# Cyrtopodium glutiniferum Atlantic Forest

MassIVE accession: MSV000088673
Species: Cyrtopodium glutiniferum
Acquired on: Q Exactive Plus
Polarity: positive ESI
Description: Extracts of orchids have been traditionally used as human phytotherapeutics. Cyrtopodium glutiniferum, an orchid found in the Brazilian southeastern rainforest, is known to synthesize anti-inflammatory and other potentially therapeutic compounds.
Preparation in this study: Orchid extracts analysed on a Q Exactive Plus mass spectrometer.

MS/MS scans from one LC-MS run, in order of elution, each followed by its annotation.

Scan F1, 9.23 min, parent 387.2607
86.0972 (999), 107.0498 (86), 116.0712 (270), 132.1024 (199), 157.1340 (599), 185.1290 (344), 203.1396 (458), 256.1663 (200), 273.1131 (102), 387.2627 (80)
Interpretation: Ion C18H35N4O5+, likely [M+H]+ of C18H34N4O5; structure open. Likely class: Polypeptides. (p = 0.92).
Ranked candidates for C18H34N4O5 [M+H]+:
- CCC(C)C(N)C(=O)NC(C)C(=O)NC(C)C(=O)NC(C(=O)O)C(C)CC (5%)
- CC(C)CC(N)C(=O)NC(C)C(=O)NC(C)C(=O)NC(CC(C)C)C(=O)O (in silico) (4%)
- CC(C)CC(NC(=O)C(C)NC(=O)C(CC(C)C)NC(=O)C(C)N)C(=O)O (4%)
- other (87%)
Peaks:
- m/z 387.2627 precursor
- m/z 256.1663 C12H22N3O3+
- m/z 203.1396 C9H19N2O3+
- m/z 185.1290 C9H17N2O2+
- m/z 157.1340 C8H17N2O+
- m/z 132.1024 C6H14NO2+
- m/z 116.0712 C5H10NO2+
- m/z 107.0498 C7H7O+
- m/z 86.0972 C5H12N+

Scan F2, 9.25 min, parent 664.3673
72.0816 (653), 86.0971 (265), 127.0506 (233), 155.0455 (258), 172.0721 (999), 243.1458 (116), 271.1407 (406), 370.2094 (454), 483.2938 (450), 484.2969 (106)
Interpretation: Ion C31H50N7O9+, likely [M+H]+ of C31H49N7O9; structure open. Likely class: Carboxylic acids and derivatives. (p = 0.98).
Peaks:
- m/z 483.2938 C22H39N6O6+
- m/z 243.1458 C10H19N4O3+
- m/z 172.0721 C6H10N3O3+
- m/z 155.0455 C6H7N2O3+
- m/z 127.0506 C5H7N2O2+
- m/z 86.0971 C5H12N+
- m/z 72.0816 C4H10N+

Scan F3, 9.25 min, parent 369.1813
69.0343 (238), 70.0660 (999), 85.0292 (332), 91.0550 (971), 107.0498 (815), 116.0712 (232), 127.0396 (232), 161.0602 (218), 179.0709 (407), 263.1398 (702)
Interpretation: Ion C21H25N2O4+, likely [M+H]+ of C21H24N2O4; structure open. Likely class: Carboxylic acids and derivatives. (p = 0.96).
Peaks:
- m/z 263.1398 C14H19N2O3+
- m/z 179.0709 C10H11O3+
- m/z 161.0602 C10H9O2+
- m/z 127.0396 C6H7O3+
- m/z 116.0712 C5H10NO2+
- m/z 107.0498 C7H7O+
- m/z 91.0550 C7H7+
- m/z 85.0292 C4H5O2+
- m/z 70.0660 C4H8N+
- m/z 69.0343 C4H5O+

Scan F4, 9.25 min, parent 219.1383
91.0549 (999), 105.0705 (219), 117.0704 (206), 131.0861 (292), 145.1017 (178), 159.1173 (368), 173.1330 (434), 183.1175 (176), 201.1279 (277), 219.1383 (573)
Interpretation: The ion is C14H19O2+. (p = 1.00).
Peaks:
- m/z 219.1383 precursor
- m/z 201.1279 C14H17O+
- m/z 183.1175 C14H15+
- m/z 173.1330 C13H17+
- m/z 159.1173 C12H15+
- m/z 145.1017 C11H13+
- m/z 131.0861 C10H11+
- m/z 117.0704 C9H9+
- m/z 105.0705 C8H9+
- m/z 91.0549 C7H7+

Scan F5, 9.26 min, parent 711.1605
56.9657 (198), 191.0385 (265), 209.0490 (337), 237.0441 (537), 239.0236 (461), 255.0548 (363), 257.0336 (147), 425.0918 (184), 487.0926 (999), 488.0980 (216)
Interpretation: No annotation.

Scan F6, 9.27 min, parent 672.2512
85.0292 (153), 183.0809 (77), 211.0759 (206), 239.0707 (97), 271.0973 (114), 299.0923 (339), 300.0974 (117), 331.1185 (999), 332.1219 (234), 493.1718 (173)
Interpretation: Ion C30H42NO16+, likely [M+NH4]+ of C30H38O16; structure open. Likely class: Organooxygen compounds. (p = 0.98).
Peaks:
- m/z 493.1718 C24H29O11+
- m/z 331.1185 C18H19O6+
- m/z 299.0923 C17H15O5+
- m/z 271.0973 C16H15O4+
- m/z 239.0707 C15H11O3+
- m/z 211.0759 C14H11O2+
- m/z 183.0809 C13H11O+
- m/z 85.0292 C4H5O2+

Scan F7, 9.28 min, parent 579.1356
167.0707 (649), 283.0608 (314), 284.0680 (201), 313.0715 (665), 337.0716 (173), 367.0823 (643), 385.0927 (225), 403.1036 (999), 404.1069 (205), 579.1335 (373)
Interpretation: Ion C26H27O15+, likely [M+H]+ of C26H26O15; structure open. Likely class: Flavonoids. (p = 1.00).
Peaks:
- m/z 579.1335 precursor
- m/z 403.1036 C20H19O9+
- m/z 385.0927 C20H17O8+
- m/z 367.0823 C20H15O7+
- m/z 337.0716 C19H13O6+
- m/z 313.0715 C17H13O6+
- m/z 283.0608 C16H11O5+
- m/z 167.0707 C9H11O3+

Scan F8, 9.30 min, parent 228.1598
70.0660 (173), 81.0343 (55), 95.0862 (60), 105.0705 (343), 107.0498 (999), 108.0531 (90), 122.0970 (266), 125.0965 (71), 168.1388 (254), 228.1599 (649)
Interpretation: The ion is C12H22NO3+. (p = 1.00).
Peaks:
- m/z 228.1599 precursor
- m/z 168.1388 C10H18NO+
- m/z 125.0965 C8H13O+
- m/z 122.0970 C8H12N+
- m/z 107.0498 C7H7O+
- m/z 105.0705 C8H9+
- m/z 95.0862 C7H11+
- m/z 81.0343 C5H5O+
- m/z 70.0660 C4H8N+

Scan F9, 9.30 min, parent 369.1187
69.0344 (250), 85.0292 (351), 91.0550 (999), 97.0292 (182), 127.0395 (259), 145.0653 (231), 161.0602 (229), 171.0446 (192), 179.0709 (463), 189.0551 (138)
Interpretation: The ion is C17H21O9+. (p = 0.99).
Peaks:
- m/z 189.0551 C11H9O3+
- m/z 179.0709 C10H11O3+
- m/z 171.0446 C11H7O2+
- m/z 161.0602 C10H9O2+
- m/z 145.0653 C10H9O+
- m/z 127.0395 C6H7O3+
- m/z 97.0292 C5H5O2+
- m/z 91.0550 C7H7+
- m/z 85.0292 C4H5O2+
- m/z 69.0344 C4H5O+

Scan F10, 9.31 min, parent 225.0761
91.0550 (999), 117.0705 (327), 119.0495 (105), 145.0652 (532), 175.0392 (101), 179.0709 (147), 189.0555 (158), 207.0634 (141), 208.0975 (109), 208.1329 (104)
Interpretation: Ion C11H13O5+, likely [M+H]+ of C11H12O5; structure open. (p = 0.99).
Peaks:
- m/z 189.0555 C11H9O3+
- m/z 179.0709 C10H11O3+
- m/z 175.0392 C10H7O3+
- m/z 145.0652 C10H9O+
- m/z 119.0495 C8H7O+
- m/z 117.0705 C9H9+
- m/z 91.0550 C7H7+

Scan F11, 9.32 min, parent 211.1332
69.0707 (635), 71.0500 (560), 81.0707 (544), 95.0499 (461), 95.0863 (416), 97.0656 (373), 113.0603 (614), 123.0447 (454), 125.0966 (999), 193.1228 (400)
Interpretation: Ion C12H19O3+, likely [M+H]+ of C12H18O3; structure open. (p = 0.81).
Peaks:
- m/z 193.1228 C12H17O2+
- m/z 125.0966 C8H13O+
- m/z 123.0447 C7H7O2+
- m/z 113.0603 C6H9O2+
- m/z 97.0656 C6H9O+
- m/z 95.0863 C7H11+
- m/z 95.0499 C6H7O+
- m/z 81.0707 C6H9+
- m/z 71.0500 C4H7O+
- m/z 69.0707 C5H9+

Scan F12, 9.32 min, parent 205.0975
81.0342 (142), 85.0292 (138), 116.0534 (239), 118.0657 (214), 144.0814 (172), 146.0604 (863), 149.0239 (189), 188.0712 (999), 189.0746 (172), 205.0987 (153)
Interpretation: Tentative: Tryptophan (C11H12N2O2, [M+H]+), NC(Cc1c[nH]c2ccccc12)C(=O)O, or a close isomer. Could also be O=C(O)CNCc1c[nH]c2ccccc12. Compound class: Organoheterocyclic compounds / Indoles and derivatives.
Peaks:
- m/z 205.0987 precursor
- m/z 188.0712 C11H10NO2+
- m/z 146.0604 C9H8NO+
- m/z 144.0814 C10H10N+
- m/z 118.0657 C8H8N+

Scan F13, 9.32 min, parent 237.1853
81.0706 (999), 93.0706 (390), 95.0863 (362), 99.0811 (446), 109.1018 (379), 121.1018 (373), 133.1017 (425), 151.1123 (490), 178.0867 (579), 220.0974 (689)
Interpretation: The ion is C15H25O2+. (p = 1.00).
Peaks:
- m/z 151.1123 C10H15O+
- m/z 133.1017 C10H13+
- m/z 121.1018 C9H13+
- m/z 109.1018 C8H13+
- m/z 99.0811 C6H11O+
- m/z 95.0863 C7H11+
- m/z 93.0706 C7H9+
- m/z 81.0706 C6H9+

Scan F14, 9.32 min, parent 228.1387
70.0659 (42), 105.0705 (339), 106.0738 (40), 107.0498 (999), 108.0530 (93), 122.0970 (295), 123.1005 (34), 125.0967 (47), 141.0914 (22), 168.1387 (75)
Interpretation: Ion C15H18NO+, likely [M+H]+ of C15H17NO; structure open. Likely class: Phenols. (p = 1.00).
Ranked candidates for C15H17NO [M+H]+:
- 4-[(2-phenylethylamino)methyl]phenol, Oc1ccc(CNCCc2ccccc2)cc1 (34%)
- 2-[(2-phenylethylamino)methyl]phenol, Oc1ccccc1CNCCc1ccccc1 (6%)
- other (60%)
Peaks:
- m/z 125.0967 C8H13O+
- m/z 122.0970 C8H12N+
- m/z 107.0498 C7H7O+
- m/z 105.0705 C8H9+
- m/z 70.0659 C4H8N+

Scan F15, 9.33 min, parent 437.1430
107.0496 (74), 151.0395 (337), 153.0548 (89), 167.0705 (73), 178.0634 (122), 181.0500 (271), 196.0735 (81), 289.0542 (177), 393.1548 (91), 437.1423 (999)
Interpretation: Ion C19H26NaO10+, likely [M+Na]+ of C19H26O10; structure open. (p = 0.96).
Ranked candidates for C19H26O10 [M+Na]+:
- CC(CCc1ccc(O)cc1)OC1OC(COC(=O)CC(=O)O)C(O)C(O)C1O (in silico) (10%)
- CC(C)c1ccc(CO)c(OC2OC(COC(=O)CC(=O)O)C(O)C(O)C2O)c1 (4%)
- other (86%)
Peaks:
- m/z 437.1423 precursor
- m/z 393.1548 C18H26NaO8+
- m/z 289.0542 C9H14NaO9+
- m/z 196.0735 C10H12O4+•
- m/z 181.0500 C9H9O4+
- m/z 178.0634 C10H10O3+•
- m/z 167.0705 C9H11O3+
- m/z 153.0548 C8H9O3+
- m/z 151.0395 C8H7O3+
- m/z 107.0496 C7H7O+

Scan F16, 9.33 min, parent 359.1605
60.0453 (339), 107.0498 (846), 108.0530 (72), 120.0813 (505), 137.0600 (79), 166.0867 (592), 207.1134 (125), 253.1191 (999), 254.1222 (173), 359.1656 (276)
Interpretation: Ion C19H23N2O5+, likely [M+H]+ of C19H22N2O5; structure open. Likely class: Carboxylic acids and derivatives. (p = 0.96).
Peaks:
- m/z 359.1656 precursor
- m/z 253.1191 C12H17N2O4+
- m/z 207.1134 C11H15N2O2+
- m/z 166.0867 C9H12NO2+
- m/z 137.0600 C8H9O2+
- m/z 120.0813 C8H10N+
- m/z 107.0498 C7H7O+
- m/z 60.0453 C2H6NO+

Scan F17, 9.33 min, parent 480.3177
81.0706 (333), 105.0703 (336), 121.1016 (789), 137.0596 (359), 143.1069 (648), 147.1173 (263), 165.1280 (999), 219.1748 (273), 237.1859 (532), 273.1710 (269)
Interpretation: The ion is C23H46NO9+. (p = 0.96).
Peaks:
- m/z 273.1710 C14H25O5+
- m/z 237.1859 C15H25O2+
- m/z 219.1748 C15H23O+
- m/z 165.1280 C11H17O+
- m/z 147.1173 C11H15+
- m/z 143.1069 C8H15O2+
- m/z 137.0596 C8H9O2+
- m/z 121.1016 C9H13+
- m/z 105.0703 C8H9+
- m/z 81.0706 C6H9+

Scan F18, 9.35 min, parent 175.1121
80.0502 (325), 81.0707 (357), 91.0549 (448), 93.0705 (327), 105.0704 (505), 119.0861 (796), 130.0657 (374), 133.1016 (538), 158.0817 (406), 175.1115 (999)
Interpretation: The ion is best explained as C12H15O+.
Peaks:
- m/z 175.1115 precursor
- m/z 133.1016 C10H13+
- m/z 119.0861 C9H11+
- m/z 105.0704 C8H9+
- m/z 93.0705 C7H9+
- m/z 91.0549 C7H7+
- m/z 81.0707 C6H9+

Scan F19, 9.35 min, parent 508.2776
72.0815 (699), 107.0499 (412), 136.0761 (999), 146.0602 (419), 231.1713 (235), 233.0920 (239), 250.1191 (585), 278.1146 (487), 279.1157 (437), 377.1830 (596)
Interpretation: Ion C24H38N5O7+, likely [M+H]+ of C24H37N5O7; structure open. (p = 0.99).
Peaks:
- m/z 377.1830 C18H25N4O5+
- m/z 278.1146 C13H16N3O4+
- m/z 250.1191 C12H16N3O3+
- m/z 233.0920 C10H11N5O2+•
- m/z 231.1713 C11H23N2O3+
- m/z 146.0602 C9H8NO+
- m/z 136.0761 C8H10NO+
- m/z 107.0499 C7H7O+
- m/z 72.0815 C4H10N+

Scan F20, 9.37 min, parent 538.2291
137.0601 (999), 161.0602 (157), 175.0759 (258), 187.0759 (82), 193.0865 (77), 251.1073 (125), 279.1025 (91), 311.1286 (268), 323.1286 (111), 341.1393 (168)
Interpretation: Putatively Dehydrodiconiferyl alcohol 4-O-beta-D-glucopyranoside (C26H32O11, [M+NH4]+): COc1cc(C2Oc3c(OC)cc(C=CCO)cc3C2CO)ccc1OC1OC(CO)C(O)C(O)C1O Isomers are not excluded. (Phenylpropanoids and polyketides > 2-arylbenzofuran flavonoids).
Peaks:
- m/z 341.1393 C20H21O5+
- m/z 311.1286 C19H19O4+
- m/z 279.1025 C18H15O3+
- m/z 251.1073 C17H15O2+
- m/z 193.0865 C11H13O3+
- m/z 187.0759 C12H11O2+
- m/z 175.0759 C11H11O2+
- m/z 161.0602 C10H9O2+
- m/z 137.0601 C8H9O2+

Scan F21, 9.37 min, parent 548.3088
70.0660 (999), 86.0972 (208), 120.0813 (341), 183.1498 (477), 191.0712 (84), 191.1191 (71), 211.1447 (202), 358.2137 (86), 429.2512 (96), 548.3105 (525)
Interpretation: Ion C27H42N5O7+, likely [M+H]+ of C27H41N5O7; structure open. Likely class: Polypeptides. (p = 1.00).
Ranked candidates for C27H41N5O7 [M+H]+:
- CCC(C)C(NC(=O)C1CCCN1)C(=O)NC(Cc1ccccc1)C(=O)NC(C)C(=O)NC(C(=O)O)C(C)O (in silico) (19%)
- other (81%)
Peaks:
- m/z 548.3105 precursor
- m/z 429.2512 C23H33N4O4+
- m/z 358.2137 C20H28N3O3+
- m/z 211.1447 C11H19N2O2+
- m/z 191.1191 C11H15N2O+
- m/z 191.0712 C11H11O3+
- m/z 183.1498 C10H19N2O+
- m/z 120.0813 C8H10N+
- m/z 86.0972 C5H12N+
- m/z 70.0660 C4H8N+

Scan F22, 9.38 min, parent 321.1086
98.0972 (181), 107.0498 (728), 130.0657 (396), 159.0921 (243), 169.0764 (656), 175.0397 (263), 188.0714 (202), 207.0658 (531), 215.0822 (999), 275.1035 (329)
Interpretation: Ion C15H17N2O6+, likely [M+H]+ of C15H16N2O6; structure open. Likely class: Carboxylic acids and derivatives. (p = 1.00).
Ranked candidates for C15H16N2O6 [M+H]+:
- O=C(O)CC(NC(Cc1c[nH]c2ccccc12)C(=O)O)C(=O)O (14%)
- O=C(O)CC(O)C(=O)NC(Cc1c[nH]c2ccccc12)C(=O)O (in silico) (8%)
- other (78%)
Peaks:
- m/z 275.1035 C14H15N2O4+
- m/z 215.0822 C12H11N2O2+
- m/z 207.0658 C11H11O4+
- m/z 188.0714 C11H10NO2+
- m/z 175.0397 C10H7O3+
- m/z 169.0764 C11H9N2+
- m/z 159.0921 C10H11N2+
- m/z 130.0657 C9H8N+
- m/z 107.0498 C7H7O+
- m/z 98.0972 C6H12N+

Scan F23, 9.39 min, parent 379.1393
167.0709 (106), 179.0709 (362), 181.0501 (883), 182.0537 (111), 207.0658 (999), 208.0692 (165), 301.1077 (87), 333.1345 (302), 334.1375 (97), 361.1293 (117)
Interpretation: Ion C19H23O8+, likely [M+H]+ of C19H22O8; structure open. (p = 0.94).
Ranked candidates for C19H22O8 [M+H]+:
- COc1cc(C(=O)C(CO)c2cc(OC)c(O)c(OC)c2)cc(OC)c1O (18%)
- COc1cc(C(=O)C(CO)Oc2c(OC)cccc2OC)cc(OC)c1O (7%)
- other (75%)
Peaks:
- m/z 361.1293 C19H21O7+
- m/z 333.1345 C18H21O6+
- m/z 207.0658 C11H11O4+
- m/z 181.0501 C9H9O4+
- m/z 179.0709 C10H11O3+
- m/z 167.0709 C9H11O3+

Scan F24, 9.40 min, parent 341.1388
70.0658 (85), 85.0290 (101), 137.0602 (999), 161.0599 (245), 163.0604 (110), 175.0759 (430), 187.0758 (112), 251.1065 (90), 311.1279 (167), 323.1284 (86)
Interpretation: The ion is C20H21O5+. (p = 1.00).
Peaks:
- m/z 187.0758 C12H11O2+
- m/z 175.0759 C11H11O2+
- m/z 163.0604 C6H11O5+
- m/z 161.0599 C10H9O2+
- m/z 137.0602 C8H9O2+
- m/z 85.0290 C4H5O2+

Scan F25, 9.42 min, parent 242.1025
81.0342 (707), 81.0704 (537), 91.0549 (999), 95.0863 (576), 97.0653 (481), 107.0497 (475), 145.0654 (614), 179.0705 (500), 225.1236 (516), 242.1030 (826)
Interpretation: The ion is C11H16NO5+. (p = 1.00).
Peaks:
- m/z 242.1030 precursor
- m/z 179.0705 C10H11O3+
- m/z 145.0654 C10H9O+
- m/z 107.0497 C7H7O+
- m/z 97.0653 C6H9O+
- m/z 95.0863 C7H11+
- m/z 91.0549 C7H7+
- m/z 81.0704 C6H9+
- m/z 81.0342 C5H5O+

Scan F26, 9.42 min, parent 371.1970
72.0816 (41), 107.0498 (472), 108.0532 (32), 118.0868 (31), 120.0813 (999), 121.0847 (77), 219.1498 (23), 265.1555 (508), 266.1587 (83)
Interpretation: Ion C21H27N2O4+, likely [M+H]+ of C21H26N2O4; structure open. Likely class: Carboxylic acids and derivatives. (p = 1.00).
Peaks:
- m/z 265.1555 C14H21N2O3+
- m/z 120.0813 C8H10N+
- m/z 107.0498 C7H7O+
- m/z 72.0816 C4H10N+

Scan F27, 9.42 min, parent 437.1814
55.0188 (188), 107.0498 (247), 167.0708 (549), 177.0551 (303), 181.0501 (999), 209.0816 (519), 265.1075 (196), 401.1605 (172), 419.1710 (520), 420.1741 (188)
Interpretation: Ion C22H29O9+, likely [M+H]+ of C22H28O9; structure open. Likely class: Dibenzylbutane lignans. (p = 0.99).
Ranked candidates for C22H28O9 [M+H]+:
- COc1cc(CC(CO)C(CO)C(=O)c2cc(OC)c(O)c(OC)c2)cc(OC)c1O (in silico) (14%)
- COc1cc(C2OC(c3cc(OC)c(O)c(OC)c3)C(CO)C2CO)cc(OC)c1O (6%)
- other (80%)
Peaks:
- m/z 401.1605 C22H25O7+
- m/z 265.1075 C14H17O5+
- m/z 209.0816 C11H13O4+
- m/z 181.0501 C9H9O4+
- m/z 177.0551 C10H9O3+
- m/z 167.0708 C9H11O3+
- m/z 107.0498 C7H7O+
- m/z 55.0188 C3H3O+

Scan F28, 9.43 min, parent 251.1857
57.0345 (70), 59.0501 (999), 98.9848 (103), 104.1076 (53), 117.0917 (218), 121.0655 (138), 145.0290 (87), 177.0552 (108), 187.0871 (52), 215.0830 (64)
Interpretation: Ion C12H27O5+, likely [M+H]+ of C12H26O5; structure open. Likely class: Organooxygen compounds. (p = 0.92).
Ranked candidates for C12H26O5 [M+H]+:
- Tetrapropylene glycol, CC(O)COC(C)COC(C)COC(C)CO (48%)
- CC(O)COCC(C)OC(C)COCC(C)O (5%)
- 1-[2-[2-(2-hydroxypropoxy)propoxy]propoxy]propan-2-ol, CC(O)COCC(C)OCC(C)OCC(C)O (4%)
- CC(O)COC(C)COCC(C)OCC(C)O (4%)
- other (39%)
Peaks:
- m/z 121.0655 C8H9O+
- m/z 117.0917 C6H13O2+
- m/z 59.0501 C3H7O+
- m/z 57.0345 C3H5O+

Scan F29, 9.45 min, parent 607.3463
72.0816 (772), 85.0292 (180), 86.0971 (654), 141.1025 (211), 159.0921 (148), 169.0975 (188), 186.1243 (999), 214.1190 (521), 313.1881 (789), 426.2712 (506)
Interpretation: Ion C29H47N6O8+, likely [M+H]+ of C29H46N6O8; structure open. Likely class: Carboxylic acids and derivatives. (p = 0.99).
Peaks:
- m/z 214.1190 C9H16N3O3+
- m/z 186.1243 C8H16N3O2+
- m/z 169.0975 C8H13N2O2+
- m/z 159.0921 C10H11N2+
- m/z 141.1025 C7H13N2O+
- m/z 86.0971 C5H12N+
- m/z 85.0292 C4H5O2+
- m/z 72.0816 C4H10N+

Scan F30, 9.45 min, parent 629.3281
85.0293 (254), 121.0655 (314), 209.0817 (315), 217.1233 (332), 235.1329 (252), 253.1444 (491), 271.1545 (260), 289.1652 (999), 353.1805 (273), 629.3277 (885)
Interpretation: Ion C29H46N6NaO8+, likely [M+Na]+ of C29H46N6O8; structure open. Likely class: Carboxylic acids and derivatives. This ion alone may not settle the call. (p = 0.93).
Peaks:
- m/z 629.3277 precursor
- m/z 271.1545 C13H20N4NaO+
- m/z 235.1329 C12H17N3O2+•
- m/z 217.1233 C14H17O2+
- m/z 121.0655 C8H9O+
- m/z 85.0293 C4H5O2+

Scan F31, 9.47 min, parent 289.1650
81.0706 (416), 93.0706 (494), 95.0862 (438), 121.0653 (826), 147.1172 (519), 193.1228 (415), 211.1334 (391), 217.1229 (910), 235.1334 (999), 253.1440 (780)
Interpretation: Ion C14H25O6+, likely [M+H]+ of C14H24O6; structure open. (p = 0.99).
Ranked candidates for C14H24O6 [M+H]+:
- 3,10-dihydroxy-4,9-dimethyldodec-6-enedioic acid, CC(CC=CCC(C)C(O)CC(=O)O)C(O)CC(=O)O (27%)
- other (73%)
Peaks:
- m/z 253.1440 C14H21O4+
- m/z 235.1334 C14H19O3+
- m/z 217.1229 C14H17O2+
- m/z 211.1334 C12H19O3+
- m/z 193.1228 C12H17O2+
- m/z 147.1172 C11H15+
- m/z 121.0653 C8H9O+
- m/z 95.0862 C7H11+
- m/z 93.0706 C7H9+
- m/z 81.0706 C6H9+

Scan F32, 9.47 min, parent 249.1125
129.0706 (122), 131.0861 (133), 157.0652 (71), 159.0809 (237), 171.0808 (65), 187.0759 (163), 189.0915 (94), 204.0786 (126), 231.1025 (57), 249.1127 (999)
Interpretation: The ion is C14H17O4+. (p = 1.00).
Peaks:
- m/z 249.1127 precursor
- m/z 231.1025 C14H15O3+
- m/z 204.0786 C12H12O3+•
- m/z 189.0915 C12H13O2+
- m/z 187.0759 C12H11O2+
- m/z 171.0808 C12H11O+
- m/z 159.0809 C11H11O+
- m/z 157.0652 C11H9O+
- m/z 131.0861 C10H11+
- m/z 129.0706 C10H9+

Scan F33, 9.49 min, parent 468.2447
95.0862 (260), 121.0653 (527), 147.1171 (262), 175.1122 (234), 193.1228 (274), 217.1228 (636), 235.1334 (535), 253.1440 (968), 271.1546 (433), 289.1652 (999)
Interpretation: Ion C20H38NO11+, likely [M+NH4]+ of C20H34O11; structure open. (p = 0.98).
Peaks:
- m/z 289.1652 C14H25O6+
- m/z 271.1546 C14H23O5+
- m/z 253.1440 C14H21O4+
- m/z 235.1334 C14H19O3+
- m/z 217.1228 C14H17O2+
- m/z 193.1228 C12H17O2+
- m/z 175.1122 C12H15O+
- m/z 147.1171 C11H15+
- m/z 121.0653 C8H9O+
- m/z 95.0862 C7H11+

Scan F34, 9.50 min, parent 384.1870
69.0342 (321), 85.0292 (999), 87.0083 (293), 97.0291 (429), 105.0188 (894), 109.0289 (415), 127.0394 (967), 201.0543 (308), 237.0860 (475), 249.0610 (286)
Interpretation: The ion is C15H30NO10+. Likely class: Organooxygen compounds. (p = 1.00).
Peaks:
- m/z 127.0394 C6H7O3+
- m/z 109.0289 C6H5O2+
- m/z 105.0188 C3H5O4+
- m/z 97.0291 C5H5O2+
- m/z 87.0083 C3H3O3+
- m/z 85.0292 C4H5O2+
- m/z 69.0342 C4H5O+

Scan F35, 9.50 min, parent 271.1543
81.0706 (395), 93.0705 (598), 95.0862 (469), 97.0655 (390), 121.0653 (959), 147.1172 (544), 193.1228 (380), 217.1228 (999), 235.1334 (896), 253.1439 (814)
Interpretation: The ion is C14H23O5+. (p = 0.99).
Peaks:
- m/z 253.1439 C14H21O4+
- m/z 235.1334 C14H19O3+
- m/z 217.1228 C14H17O2+
- m/z 193.1228 C12H17O2+
- m/z 147.1172 C11H15+
- m/z 121.0653 C8H9O+
- m/z 97.0655 C6H9O+
- m/z 95.0862 C7H11+
- m/z 93.0705 C7H9+
- m/z 81.0706 C6H9+

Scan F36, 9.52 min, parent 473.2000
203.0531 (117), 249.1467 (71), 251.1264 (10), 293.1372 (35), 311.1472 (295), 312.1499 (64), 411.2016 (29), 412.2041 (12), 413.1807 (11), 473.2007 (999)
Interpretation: Ion C20H34NaO11+, likely [M+Na]+ of C20H34O11; structure open. (p = 0.99).
Peaks:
- m/z 473.2007 precursor
- m/z 411.2016 C19H32NaO8+
- m/z 311.1472 C14H24NaO6+
- m/z 293.1372 C14H22NaO5+
- m/z 249.1467 C13H22NaO3+
- m/z 203.0531 C6H12NaO6+

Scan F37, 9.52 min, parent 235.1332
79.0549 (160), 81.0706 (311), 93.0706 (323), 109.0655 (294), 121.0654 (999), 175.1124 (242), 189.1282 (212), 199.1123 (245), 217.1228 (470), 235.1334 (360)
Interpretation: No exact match. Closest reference: Rupestonic acid, C=C(C(=O)O)C1CCC(C)C2CC(=O)C(C)=C2C1 ([M+H]+ 249.1485), shifted by -14.0157 (-CH2). Likely C14H18O3, observed as [M+H]+. The formula is firmer than the structure. Co-elutes with F31, which gives this ion as a fragment: possibly formed in the source.
Peaks:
- m/z 235.1334 precursor
- m/z 217.1228 C14H17O2+
- m/z 199.1123 C14H15O+
- m/z 189.1282 C13H17O+
- m/z 175.1124 C12H15O+
- m/z 121.0654 C8H9O+
- m/z 109.0655 C7H9O+
- m/z 93.0706 C7H9+
- m/z 81.0706 C6H9+
- m/z 79.0549 C6H7+

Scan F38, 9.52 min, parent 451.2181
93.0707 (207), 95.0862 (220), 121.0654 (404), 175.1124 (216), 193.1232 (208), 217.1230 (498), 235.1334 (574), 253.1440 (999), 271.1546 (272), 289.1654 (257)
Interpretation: Ion C20H35O11+, likely [M+H]+ of C20H34O11; structure open. (p = 0.98).
Ranked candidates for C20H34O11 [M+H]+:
- CC(CC=CCC(C)C(CC(=O)O)OC1OC(CO)C(O)C(O)C1O)C(O)CC(=O)O (24%)
- other (76%)
Peaks:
- m/z 289.1654 C14H25O6+
- m/z 271.1546 C14H23O5+
- m/z 253.1440 C14H21O4+
- m/z 235.1334 C14H19O3+
- m/z 217.1230 C14H17O2+
- m/z 193.1232 C12H17O2+
- m/z 175.1124 C12H15O+
- m/z 121.0654 C8H9O+
- m/z 95.0862 C7H11+
- m/z 93.0707 C7H9+
